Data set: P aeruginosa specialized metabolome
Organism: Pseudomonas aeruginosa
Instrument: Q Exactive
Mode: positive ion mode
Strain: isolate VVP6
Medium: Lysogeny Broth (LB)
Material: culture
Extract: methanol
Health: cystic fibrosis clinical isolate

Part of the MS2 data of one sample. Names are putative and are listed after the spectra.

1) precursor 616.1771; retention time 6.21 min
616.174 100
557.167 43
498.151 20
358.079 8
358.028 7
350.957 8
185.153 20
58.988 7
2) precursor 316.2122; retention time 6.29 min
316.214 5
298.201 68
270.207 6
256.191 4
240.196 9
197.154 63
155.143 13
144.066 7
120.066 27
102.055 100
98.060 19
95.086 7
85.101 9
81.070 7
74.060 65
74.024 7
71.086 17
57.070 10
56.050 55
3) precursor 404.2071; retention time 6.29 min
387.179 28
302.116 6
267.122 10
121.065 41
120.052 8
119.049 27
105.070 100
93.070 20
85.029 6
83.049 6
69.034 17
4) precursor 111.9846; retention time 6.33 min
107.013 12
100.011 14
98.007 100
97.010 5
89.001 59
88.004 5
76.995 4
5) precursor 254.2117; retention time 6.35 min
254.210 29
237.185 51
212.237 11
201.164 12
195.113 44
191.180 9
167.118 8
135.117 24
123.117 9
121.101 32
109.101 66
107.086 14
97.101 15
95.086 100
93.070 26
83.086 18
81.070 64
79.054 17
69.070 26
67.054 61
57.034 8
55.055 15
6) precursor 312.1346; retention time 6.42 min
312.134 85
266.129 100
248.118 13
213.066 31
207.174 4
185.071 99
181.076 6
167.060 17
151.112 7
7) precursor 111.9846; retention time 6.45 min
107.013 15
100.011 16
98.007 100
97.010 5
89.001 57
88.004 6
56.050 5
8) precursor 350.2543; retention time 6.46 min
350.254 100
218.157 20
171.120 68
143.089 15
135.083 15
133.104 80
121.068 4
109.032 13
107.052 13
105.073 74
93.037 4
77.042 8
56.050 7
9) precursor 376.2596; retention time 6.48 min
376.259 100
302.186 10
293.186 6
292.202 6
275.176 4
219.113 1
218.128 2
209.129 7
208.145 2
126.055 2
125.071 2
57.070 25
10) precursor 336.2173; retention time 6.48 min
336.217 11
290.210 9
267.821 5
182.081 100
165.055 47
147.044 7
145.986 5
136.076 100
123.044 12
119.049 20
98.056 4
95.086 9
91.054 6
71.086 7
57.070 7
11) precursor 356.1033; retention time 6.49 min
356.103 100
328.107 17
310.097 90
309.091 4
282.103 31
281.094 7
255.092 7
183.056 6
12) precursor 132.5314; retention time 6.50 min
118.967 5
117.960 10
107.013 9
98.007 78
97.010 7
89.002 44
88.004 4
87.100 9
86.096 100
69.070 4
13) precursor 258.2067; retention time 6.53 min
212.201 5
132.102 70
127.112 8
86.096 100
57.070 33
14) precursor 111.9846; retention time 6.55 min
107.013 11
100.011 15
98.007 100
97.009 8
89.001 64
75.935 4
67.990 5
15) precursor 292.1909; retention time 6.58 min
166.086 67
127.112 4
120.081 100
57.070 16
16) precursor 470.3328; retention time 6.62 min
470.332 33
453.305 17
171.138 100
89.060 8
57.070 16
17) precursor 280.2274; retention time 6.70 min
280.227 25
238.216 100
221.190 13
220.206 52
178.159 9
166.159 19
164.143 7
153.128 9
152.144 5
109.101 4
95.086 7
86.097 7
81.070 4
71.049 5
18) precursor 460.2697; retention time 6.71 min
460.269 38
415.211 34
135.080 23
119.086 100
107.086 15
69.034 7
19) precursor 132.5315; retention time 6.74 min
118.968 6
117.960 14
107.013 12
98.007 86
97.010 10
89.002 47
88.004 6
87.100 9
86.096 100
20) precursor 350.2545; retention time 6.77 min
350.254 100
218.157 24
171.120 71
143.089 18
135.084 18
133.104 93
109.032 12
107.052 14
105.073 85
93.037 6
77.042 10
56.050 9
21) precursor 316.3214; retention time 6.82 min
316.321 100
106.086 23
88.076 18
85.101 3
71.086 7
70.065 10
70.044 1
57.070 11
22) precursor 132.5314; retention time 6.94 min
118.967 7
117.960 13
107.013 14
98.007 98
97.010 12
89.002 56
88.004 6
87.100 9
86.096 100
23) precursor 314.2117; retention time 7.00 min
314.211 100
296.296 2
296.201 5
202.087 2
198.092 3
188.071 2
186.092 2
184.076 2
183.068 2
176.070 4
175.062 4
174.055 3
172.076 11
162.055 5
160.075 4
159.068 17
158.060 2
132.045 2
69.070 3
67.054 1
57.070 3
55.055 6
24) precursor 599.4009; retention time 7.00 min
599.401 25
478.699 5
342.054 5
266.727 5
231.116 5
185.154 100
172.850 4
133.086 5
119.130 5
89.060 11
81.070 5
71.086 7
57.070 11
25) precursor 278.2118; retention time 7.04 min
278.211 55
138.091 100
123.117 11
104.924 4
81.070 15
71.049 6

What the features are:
1 (616.1771): Not annotated.
2 (316.2122): Level 2: C16H29NO5 | [M+H]+ | CCCCCCCCCC(=O)CC(=O)NC(CCO)C(=O)O.
Peaks:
56.050: C3H6N+
57.070: C4H9+
71.086: C5H11+
74.024: C2H4NO2+
74.060: C3H8NO+
81.070: C6H9+
85.101: C6H13+
95.086: C7H11+
98.060: C5H8NO+
102.055: C4H8NO2+
120.066: C4H10NO3+
144.066: C6H10NO3+
155.143: C10H19O+
197.154: C12H21O2+
240.196: C14H26NO2+ (loss of C2H4O3)
256.191: C14H26NO3+ (loss of C2H4O2)
270.207: C15H28NO3+ (loss of CH2O2)
298.201: C16H28NO4+ (loss of H2O)
316.214: C16H30NO5+ (precursor)
3 (404.2071): Likely formula C22H26O6 ([M+NH4]+, ion C22H30NO6+). Estimated probability 0.95.
Peaks:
69.034: C4H5O+
83.049: C5H7O+
85.029: C4H5O2+
93.070: C7H9+
105.070: C8H9+
119.049: C8H7O+
121.065: C8H9O+
267.122: C14H19O5+
387.179: C22H27O6+ (loss of NH3)
Possible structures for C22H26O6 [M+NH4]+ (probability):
Cc1ccc(C2OC3COC(c4ccc(C)cc4)OC3C(C(O)CO)O2)cc1 0.47
Cc1cccc(C2OC3COC(c4cccc(C)c4)OC3C(C(O)CO)O2)c1 0.06
Cc1ccccc1C1OC2COC(c3ccccc3C)OC2C(C(O)CO)O1 0.05
Cc1ccc(C2OCC(C3OC(c4ccc(C)cc4)OC3C(O)CO)O2)cc1 0.04
something else 0.38
4 (111.9846): Unknown.
5 (254.2117): The ion is C15H28NO2+. Estimated probability 1.00.
Peaks:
55.055: C4H7+
57.034: C3H5O+
67.054: C5H7+
69.070: C5H9+
79.054: C6H7+
81.070: C6H9+
83.086: C6H11+
93.070: C7H9+
95.086: C7H11+
97.101: C7H13+
107.086: C8H11+
109.101: C8H13+
121.101: C9H13+
123.117: C9H15+
135.117: C10H15+
191.180: C14H23+ (loss of CH5NO2)
201.164: C15H21+ (loss of 2 H2O + NH3)
237.185: C15H25O2+ (loss of NH3)
254.210: C15H28NO2+ (precursor)
6 (312.1346): Likely formula C17H17N3O3 ([M+H]+, ion C17H18N3O3+).
Peaks:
167.060: C11H7N2+
181.076: C12H9N2+
185.071: C11H9N2O+
213.066: C12H9N2O2+ (loss of C5H9NO)
248.118: C16H14N3+ (loss of CH2O2 + H2O)
266.129: C16H16N3O+ (loss of CH2O2)
312.134: C17H18N3O3+ (precursor)
Possible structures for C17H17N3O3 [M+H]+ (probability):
CC(C)C(NC(=O)c1cc2c(cn1)[nH]c1ccccc12)C(=O)O 0.31
CC(C)C(NC(=O)c1nccc2c1[nH]c1ccccc12)C(=O)O (in silico) 0.09
something else 0.60
7 (111.9846): No confident match or formula.
8 (350.2543): No annotation.
9 (376.2596): The ion is C21H34N3O3+. Likely class: Benzene and substituted derivatives.
Peaks:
57.070: C4H9+
125.071: C6H9N2O+
126.055: C6H8NO2+
208.145: C11H18N3O+
209.129: C11H17N2O2+
218.128: C12H16N3O+
219.113: C12H15N2O2+
275.176: C16H23N2O2+
292.202: C16H26N3O2+ (loss of C5H8O)
293.186: C16H25N2O3+ (loss of C5H9N)
302.186: C17H24N3O2+ (loss of C4H10O)
376.259: C21H34N3O3+ (precursor)
10 (336.2173): [M+H]+ of C10:0 N-Acyl Tyrosine (C19H29NO4); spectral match. CCCCCCCCCC(=O)NC(Cc1ccc(O)cc1)C(=O)O. (Organic acids and derivatives > Carboxylic acids and derivatives).
Peaks:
57.070: C4H9+
71.086: C5H11+
91.054: C7H7+ benzyl/tropylium
95.086: C7H11+
119.049: C8H7O+
123.044: C7H7O2+
136.076: C8H10NO+ tyrosine immonium
147.044: C9H7O2+
165.055: C9H9O3+
182.081: C9H12NO3+
290.210: C18H28NO2+ (loss of CH2O2)
336.217: C19H30NO4+ (precursor)
11 (356.1033): The ion is C21H14N3O3+. Likely class: Harmala alkaloids.
Peaks:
183.056: C11H7N2O+
255.092: C18H11N2+
282.103: C19H12N3+ (loss of C2H2O3)
310.097: C20H12N3O+ (loss of CH2O2)
328.107: C20H14N3O2+ (loss of CO)
356.103: C21H14N3O3+ (precursor)
12 (132.5314): Unassigned.
13 (258.2067): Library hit: Leu-C8:0; C14H27NO3; [M+H]+; CC(C)CC(NC(=O)CCCCCCC)C(=O)O. Regioisomers cannot be ruled out by MS2.
Peaks:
57.070: C4H9+
86.096: C5H12N+
127.112: C8H15O+
132.102: C6H14NO2+
212.201: C13H26NO+ (loss of CH2O2)
14 (111.9846): Unknown.
15 (292.1909): Neutral formula C17H25NO3 ([M+H]+); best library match Phe-C8:0, SMILES C(Cc1ccccc1)(NC(=O)CCCCCCC)C(=O)O.
Peaks:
57.070: C4H9+
120.081: C8H10N+ phenylalanine immonium
127.112: C8H15O+
166.086: C9H12NO2+
16 (470.3328): Likely formula C22H44O9 ([M+NH4]+, ion C22H48NO9+). Likely class: Fatty Acyls.
Peaks:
57.070: C4H9+
89.060: C4H9O2+
171.138: C10H19O2+
453.305: C22H45O9+ (loss of NH3)
470.332: C22H48NO9+ (precursor)
Possible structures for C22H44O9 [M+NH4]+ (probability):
CCCCCCCC(=O)OCCOCCOCCOCCOCCOCCOCCO 0.49
CCCCC(CC)C(=O)OCCOCCOCCOCCOCCOCCOCCO 0.25
something else 0.26
17 (280.2274): The ion is C17H30NO2+. Estimated probability 0.99.
Peaks:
71.049: C4H7O+
81.070: C6H9+
86.097: C5H12N+
95.086: C7H11+
109.101: C8H13+
152.144: C10H18N+
153.128: C10H17O+
164.143: C11H18N+
166.159: C11H20N+
178.159: C12H20N+
220.206: C15H26N+ (loss of C2H4O2)
221.190: C15H25O+ (loss of C2H5NO)
238.216: C15H28NO+ (loss of C2H2O)
280.227: C17H30NO2+ (precursor)
18 (460.2697): Level 4: C26H38NO6+.
Peaks:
69.034: C4H5O+
107.086: C8H11+
119.086: C9H11+
135.080: C9H11O+
415.211: C24H31O6+ (loss of C2H7N)
460.269: C26H38NO6+ (precursor)
19 (132.5315): Unknown.
20 (350.2545): No annotation.
21 (316.3214): The ion is C19H42NO2+. Estimated probability 1.00.
Peaks:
57.070: C4H9+
71.086: C5H11+
85.101: C6H13+
316.321: C19H42NO2+ (precursor)
22 (132.5314): Not annotated.
23 (314.2117): Likely formula C20H27NO2 ([M+H]+, ion C20H28NO2+). Likely class: Quinolines and derivatives.
Peaks:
55.055: C4H7+
57.070: C4H9+
67.054: C5H7+
69.070: C5H9+
158.060: C10H8NO+
159.068: C10H9NO+•
160.075: C10H10NO+
162.055: C9H8NO2+
172.076: C11H10NO+
174.055: C10H8NO2+
175.062: C10H9NO2+•
176.070: C10H10NO2+
184.076: C12H10NO+
186.092: C12H12NO+
188.071: C11H10NO2+
198.092: C13H12NO+
202.087: C12H12NO2+
296.201: C20H26NO+ (loss of H2O)
314.211: C20H28NO2+ (precursor)
Possible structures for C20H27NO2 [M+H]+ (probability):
1-hydroxy-2-[(Z)-undec-4-enyl]quinolin-4-one, CCCCCCC=CCCCc1cc(=O)c2ccccc2n1O 0.45
something else 0.55
24 (599.4009): Likely formula C29H58O12 ([M+H]+, ion C29H59O12+). Likely class: Fatty Acyls.
Peaks:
57.070: C4H9+
71.086: C5H11+
81.070: C6H9+
89.060: C4H9O2+
133.086: C6H13O3+
185.154: C11H21O2+
231.116: C18H15+
599.401: C29H59O12+ (precursor)
Possible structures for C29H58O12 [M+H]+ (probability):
CCCCCCCCC(=O)OCCOCCOCCOCCOCCOCCOCCOCCOCCOCCO 0.49
something else 0.51
25 (278.2118): Likely formula C17H27NO2 ([M+H]+, ion C17H28NO2+). Estimated probability 0.85.
Peaks:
71.049: C4H7O+
81.070: C6H9+
123.117: C9H15+
138.091: C8H12NO+
278.211: C17H28NO2+ (precursor)
